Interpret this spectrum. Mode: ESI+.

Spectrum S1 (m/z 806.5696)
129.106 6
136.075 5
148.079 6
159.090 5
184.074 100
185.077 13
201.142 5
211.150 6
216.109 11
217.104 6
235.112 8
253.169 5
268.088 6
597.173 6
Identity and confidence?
PC 38:6, C46H80NO8P, [M+H]+; phosphatidylcholine by its class-specific fragments. Elutes at 379 s.
Peak assignments: 136.075 C8H10NO+; 235.112 C17H15O+

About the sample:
Instrument: maXis
Run type: blank
Project: Antibiotic Mice Liver data
